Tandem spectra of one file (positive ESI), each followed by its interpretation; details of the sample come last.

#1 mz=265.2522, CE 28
(265.252,100) C18H33O+ precursor, (248.245,6), (247.241,29) C18H31+ (loss of H2O), (191.179,3) C14H23+ (loss of C4H10O), (177.163,6) C13H21+ (loss of C5H12O)
(165.163,3) C12H21+, (163.148,8) C12H19+, (151.148,5) C11H19+, (149.132,13) C11H17+, (137.132,4) C10H17+
(135.117,18) C10H15+, (125.132,3) C9H17+, (123.117,9) C9H15+, (121.101,18) C9H13+, (111.117,10) C8H15+
(111.080,4) C7H11O+, (109.101,19) C8H13+, (107.085,8) C8H11+, (99.080,3) C6H11O+, (97.101,23) C7H13+
(97.065,4) C6H9O+, (96.089,2), (95.086,27) C7H11+, (93.070,7) C7H9+, (85.101,4) C6H13+
(85.065,3) C5H9O+, (83.086,26) C6H11+, (81.070,22) C6H9+, (79.054,3) C6H7+, (71.086,7) C5H11+
(71.049,2) C4H7O+, (69.070,28) C5H9+, (67.055,12) C5H7+, (57.070,8) C4H9+, (55.055,4) C4H7+
(55.018,4) C3H3O+
Assignment: Ion formula C18H33O+; adduct and structure open. Class: Fatty Acyls.

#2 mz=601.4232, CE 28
(601.426,48) C40H57O4+ precursor, (583.415,16) C40H55O3+ (loss of H2O), (520.354,13) C34H48O4+•, (222.157,14), (221.153,100) C14H21O2+
(203.143,21) C14H19O+, (181.122,15) C11H17O2+, (165.091,51) C10H13O2+, (147.080,16) C10H11O+, (145.101,26) C11H13+
(133.101,23) C10H13+, (121.101,19) C9H13+, (119.085,23) C9H11+, (109.101,15) C8H13+, (107.085,15) C8H11+
(95.086,17) C7H11+, (93.070,15) C7H9+, (81.070,13) C6H9+
Assignment: Ion formula C40H57O4+; adduct and structure open. Class: Prenol lipids.

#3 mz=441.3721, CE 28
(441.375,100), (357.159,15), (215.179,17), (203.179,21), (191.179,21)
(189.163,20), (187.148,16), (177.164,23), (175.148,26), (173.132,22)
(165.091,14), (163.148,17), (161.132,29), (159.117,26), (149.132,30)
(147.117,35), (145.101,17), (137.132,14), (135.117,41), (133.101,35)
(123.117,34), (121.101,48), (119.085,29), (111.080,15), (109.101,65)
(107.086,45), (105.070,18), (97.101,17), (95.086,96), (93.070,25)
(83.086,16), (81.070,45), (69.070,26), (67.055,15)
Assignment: Unassigned.

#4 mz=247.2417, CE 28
(247.241,100) C18H31+ precursor, (229.195,7), (228.182,3), (205.194,3) C15H25+ (loss of C3H6), (191.179,9) C14H23+ (loss of C4H8)
(178.167,2), (177.163,13) C13H21+ (loss of C5H10), (165.163,4) C12H21+ (loss of C6H10), (164.151,2), (163.148,17) C12H19+ (loss of C6H12)
(151.148,4) C11H19+ (loss of C7H12), (150.136,3), (149.132,27) C11H17+ (loss of C7H14), (137.132,5) C10H17+, (136.120,4)
(135.117,35) C10H15+, (133.101,2) C10H13+, (123.117,9) C9H15+, (122.104,4), (121.101,38) C9H13+
(119.086,2) C9H11+, (109.101,16) C8H13+, (107.086,19) C8H11+, (97.101,5) C7H13+, (95.086,26) C7H11+
(93.070,15) C7H9+, (83.086,7) C6H11+, (81.070,22) C6H9+, (79.054,7) C6H7+, (71.086,3) C5H11+
(69.070,9) C5H9+, (67.055,12) C5H7+, (57.070,3) C4H9+
Assignment: Ion formula C18H31+; adduct and structure open. May be an in-source fragment of scan 1.

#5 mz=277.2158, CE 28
(277.215,100) C18H29O2+ precursor, (160.973,15), (149.132,21) C11H17+, (135.117,45) C10H15+, (123.117,21) C9H15+
(121.101,42) C9H13+, (119.085,12) C9H11+, (109.101,30) C8H13+, (107.086,33) C8H11+, (95.086,80) C7H11+
(93.070,41) C7H9+, (81.070,73) C6H9+, (79.054,21) C6H7+, (69.070,16) C5H9+, (67.055,53) C5H7+
Assignment: Ion formula C18H29O2+; adduct and structure open. Class: Fatty Acyls.

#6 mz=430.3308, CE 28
(430.331,12) C27H44NO3+ precursor, (167.089,7), (166.086,97) C9H12NO2+, (121.084,8), (120.081,100) C8H10N+
Assignment: C27H44NO3+; most likely C27H43NO3 as [M+H]+. No structure assigned. Class: Carboxylic acids and derivatives.

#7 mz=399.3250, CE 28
(399.324,98) C27H43O2+ precursor, (382.317,6), (381.313,21), (286.260,6), (285.257,29) C21H33+
(256.213,19), (255.210,100) C19H27+, (217.195,16) C16H25+, (215.179,7) C16H23+, (189.163,6) C14H21+
(181.122,6) C11H17O2+, (175.148,8) C13H19+, (173.132,8) C13H17+, (163.147,5) C12H19+, (161.132,12) C12H17+
(159.117,8) C12H15+, (149.132,10) C11H17+, (147.117,9) C11H15+, (145.101,9) C11H13+, (135.117,13) C10H15+
(125.096,5) C8H13O+, (123.117,6) C9H15+, (121.101,17) C9H13+, (115.075,11) C6H11O2+, (109.101,10) C8H13+
(107.086,9) C8H11+, (105.070,8) C8H9+, (97.065,11) C6H9O+, (95.086,17) C7H11+, (83.086,6) C6H11+
(81.070,12) C6H9+, (73.065,7) C4H9O+, (69.070,57) C5H9+
Assignment: C27H43O2+; most likely C27H42O2 as [M+H]+. No structure assigned. Class: Prenol lipids.
Ranked candidates: 0.30 CC1CCC2(OC1)OC1C=C3C4CCC5CCCCC5(C)C4CCC3(C)C1C2C as [M+H]+ | 0.20 Tigogenin, CC1CCC2(OC1)OC1CC3C4CCC5CC(O)CCC5(C)C4CCC3(C)C1C2C as [M+H-H2O]+ | 0.03 CC1C2C(CC3C4CC=C5CCCCC5(C)C4CCC32C)OC12CCC(C)(C)O2 as [M+H]+ | 0.47 other

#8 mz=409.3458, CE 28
(409.345,100) C29H45O+ precursor, (391.335,11) C29H43+ (loss of H2O), (299.236,9) C21H31O+, (229.194,8) C17H25+, (217.194,11) C16H25+
(215.179,9) C16H23+, (205.158,7) C14H21O+, (203.179,36) C15H23+, (201.163,10) C15H21+, (191.179,13) C14H23+
(191.143,6) C13H19O+, (189.163,18) C14H21+, (187.148,13) C14H19+, (177.163,16) C13H21+, (175.148,24) C13H19+
(173.132,8) C13H17+, (163.148,20) C12H19+, (161.132,24) C12H17+, (159.117,11) C12H15+, (149.132,21) C11H17+
(147.117,22) C11H15+, (145.101,9) C11H13+, (137.132,11) C10H17+, (135.117,36) C10H15+, (133.101,29) C10H13+
(123.117,21) C9H15+, (121.101,32) C9H13+, (119.085,22) C9H11+, (109.101,55) C8H13+, (107.086,26) C8H11+
(105.070,8) C8H9+, (95.086,53) C7H11+, (93.070,10) C7H9+, (83.086,8) C6H11+, (81.070,20) C6H9+
(69.070,13) C5H9+
Assignment: Ion formula C29H45O+; adduct and structure open.

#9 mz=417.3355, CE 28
(417.335,68) C27H45O3+ precursor, (333.159,4), (274.224,18), (273.221,100) C19H29O+, (256.214,10)
(255.210,60) C19H27+, (173.132,5) C13H17+, (161.132,20) C12H17+, (159.116,8) C12H15+, (147.116,11) C11H15+
(145.101,4) C11H13+, (135.117,4) C10H15+, (133.101,4) C10H13+, (125.096,7) C8H13O+, (121.101,5) C9H13+
(115.075,4) C6H11O2+, (107.086,5), (69.070,14) C5H9+
Assignment: Tigogenin, C27H44O3, [M+H]+, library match (level 2). SMILES CC1CCC2(OC1)OC1CC3C4CCC5CC(O)CCC5(C)C4CCC3(C)C1C2C. Class: Prenol lipids. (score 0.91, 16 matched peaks).

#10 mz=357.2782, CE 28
(357.277,100) C24H37O2+ precursor, (339.292,13), (265.252,31) C18H33O+ (loss of C6H4O), (247.242,21) C18H31+, (215.178,10) C16H23+
(163.148,9) C12H19+, (161.132,9) C12H17+, (149.132,20) C11H17+, (135.117,34) C10H15+, (121.101,37) C9H13+
(109.101,25) C8H13+, (107.086,19) C8H11+, (97.101,15) C7H13+, (95.086,31) C7H11+, (93.070,13) C7H9+
(83.086,20) C6H11+, (81.070,27) C6H9+, (69.070,20) C5H9+, (67.055,13) C5H7+, (57.070,10) C4H9+
Assignment: Ion formula C24H37O2+; adduct and structure open. Possibly formed in the source.

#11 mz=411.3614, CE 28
(411.363,100) C29H47O+ precursor, (395.330,13) C28H43O+ (loss of CH4), (395.289,11), (394.356,8), (393.351,23) C29H45+ (loss of H2O)
(253.195,27) C19H25+, (229.195,9) C17H25+, (217.194,8) C16H25+, (215.179,8) C16H23+, (203.179,23) C15H23+
(201.164,9) C15H21+, (191.179,14) C14H23+, (189.164,17) C14H21+, (187.148,10) C14H19+, (177.163,17) C13H21+
(175.148,17) C13H19+, (163.148,23) C12H19+, (161.132,13) C12H17+, (159.117,10) C12H15+, (157.101,10) C12H13+
(151.075,16), (149.132,22) C11H17+, (147.117,17) C11H15+, (137.132,9) C10H17+, (135.117,21) C10H15+
(133.101,14) C10H13+, (123.117,17) C9H15+, (121.101,26) C9H13+, (119.085,13) C9H11+, (109.101,43) C8H13+
(107.085,19) C8H11+, (97.101,8) C7H13+, (95.086,43) C7H11+, (83.086,11) C6H11+, (81.070,24) C6H9+
(69.070,15) C5H9+
Assignment: Ion formula C29H47O+; adduct and structure open. Class: Prenol lipids.

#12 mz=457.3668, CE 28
(457.368,86) C30H49O3+ precursor, (439.358,41) C30H47O2+ (loss of H2O), (412.364,31), (411.361,100) C29H47O+ (loss of CH2O2), (393.351,25) C29H45+ (loss of CH2O2 + H2O)
(342.007,25), (314.012,21), (302.012,16), (299.236,29) C21H31O+, (203.180,13) C15H23+
(191.179,13) C14H23+, (189.163,13) C14H21+, (187.148,16) C14H19+, (163.148,18) C12H19+, (161.132,13) C12H17+
(159.117,13) C12H15+, (149.133,15) C11H17+, (147.116,16) C11H15+, (135.117,19) C10H15+, (123.117,20) C9H15+
(121.101,25) C9H13+, (119.085,13) C9H11+, (109.101,33) C8H13+, (107.086,17) C8H11+, (95.086,37) C7H11+
(81.070,20) C6H9+
Assignment: C30H49O3+; most likely C30H48O3 as [M+H]+. No structure assigned.
Ranked candidates for C30H48O3 [M+H]+: 0.18 Ursolic acid, CC1CCC2(C(=O)O)CCC3(C)C(=CCC4C5(C)CCC(O)C(C)(C)C5CCC43C)C2C1C | 0.09 Polpunonic acid, CC1C(=O)CCC2C1(C)CCC1C2(C)CCC2(C)C3CC(C)(C(=O)O)CCC3(C)CCC12C | 0.08 Betulinic Acid, C=C(C)C1CCC2(C(=O)O)CCC3(C)C(CCC4C5(C)CCC(O)C(C)(C)C5CCC43C)C12 | 0.07 Oleanolic acid, CC1(C)CCC2(C(=O)O)CCC3(C)C(=CCC4C5(C)CCC(O)C(C)(C)C5CCC43C)C2C1 | 0.07 Maprounic acid, CC1(C)CCC2(C(=O)O)CC=C3C(C)(CCC4C3(C)CCC3C(C)(C)C(O)CCC43C)C2C1 | 0.51 other

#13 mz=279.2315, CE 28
(279.231,56) C18H31O2+ precursor, (109.101,85) C8H13+, (95.085,100) C7H11+, (81.070,86) C6H9+, (67.055,63) C5H7+
Assignment: Ion formula C18H31O2+; adduct and structure open. Class: Fatty Acyls.

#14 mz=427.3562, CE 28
(427.357,92) C29H47O2+ precursor, (165.091,100) C10H13O2+, (122.924,21), (97.101,17) C7H13+, (95.086,17) C7H11+
(83.086,25) C6H11+, (69.070,26) C5H9+
Assignment: Ion formula C29H47O2+; adduct and structure open. Class: Prenol lipids.

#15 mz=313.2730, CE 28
(299.258,56) C18H35O3+ (loss of CH2), (295.241,31), (281.247,24) C18H33O2+ (loss of CH4O), (263.236,66) C18H31O+ (loss of CH6O2), (245.226,40) C18H29+ (loss of CH8O3)
(235.241,28) C17H31+ (loss of C2H6O3), (161.132,20) C12H17+, (147.116,23) C11H15+, (141.127,27) C9H17O+, (137.132,27) C10H17+
(135.117,24) C10H15+, (133.101,25) C10H13+, (123.117,47) C9H15+, (121.101,30) C9H13+, (119.085,17) C9H11+
(111.117,21) C8H15+, (109.101,76) C8H13+, (107.085,23) C8H11+, (97.101,51) C7H13+, (95.086,100) C7H11+
(93.070,19) C7H9+, (83.086,55) C6H11+, (81.070,93) C6H9+, (71.086,43) C5H11+, (69.070,44) C5H9+
(67.054,32) C5H7+, (57.070,33) C4H9+
Assignment: Ion formula C19H37O3+; adduct and structure open. Class: Fatty Acyls.

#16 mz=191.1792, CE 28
(191.179,100) C14H23+ precursor, (149.132,13) C11H17+ (loss of C3H6), (135.117,42) C10H15+ (loss of C4H8), (121.101,50) C9H13+ (loss of C5H10), (109.101,28) C8H13+ (loss of C6H10)
(107.086,25) C8H11+ (loss of C6H12), (95.086,49) C7H11+ (loss of C7H12), (93.070,16) C7H9+ (loss of C7H14), (83.086,7) C6H11+, (81.070,15) C6H9+
(69.070,8) C5H9+
Assignment: Ion formula C14H23+; adduct and structure open.

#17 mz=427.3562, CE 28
(427.356,79) C29H47O2+ precursor, (410.349,14), (409.346,46) C29H45O+ (loss of H2O), (391.336,11) C29H43+ (loss of 2 H2O), (219.173,10) C15H23O+
(215.179,27) C16H23+, (205.122,19) C13H17O2+, (203.179,18) C15H23+, (201.164,18) C15H21+, (193.158,12) C13H21O+
(191.106,29) C12H15O2+, (189.163,32) C14H21+, (187.148,11) C14H19+, (177.163,16) C13H21+, (175.148,21) C13H19+
(173.132,11) C13H17+, (165.091,100) C10H13O2+, (163.148,18) C12H19+, (161.132,21) C12H17+, (151.075,11) C9H11O2+
(149.132,15) C11H17+, (147.116,13) C11H15+, (135.117,13) C10H15+, (133.101,15) C10H13+, (123.117,11) C9H15+
(121.101,18) C9H13+, (119.085,15) C9H11+, (109.101,21) C8H13+, (107.085,15) C8H11+, (97.101,10) C7H13+
(95.086,24) C7H11+, (83.086,20) C6H11+, (81.070,15) C6H9+, (69.070,23) C5H9+
Assignment: C29H47O2+; most likely C29H46O2 as [M+H]+. No structure assigned.

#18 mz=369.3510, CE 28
(369.351,100) C27H45+ precursor, (161.132,23) C12H17+, (147.116,28) C11H15+, (95.086,20) C7H11+
Assignment: Ion formula C27H45+; adduct and structure open. Class: Steroids and steroid derivatives.
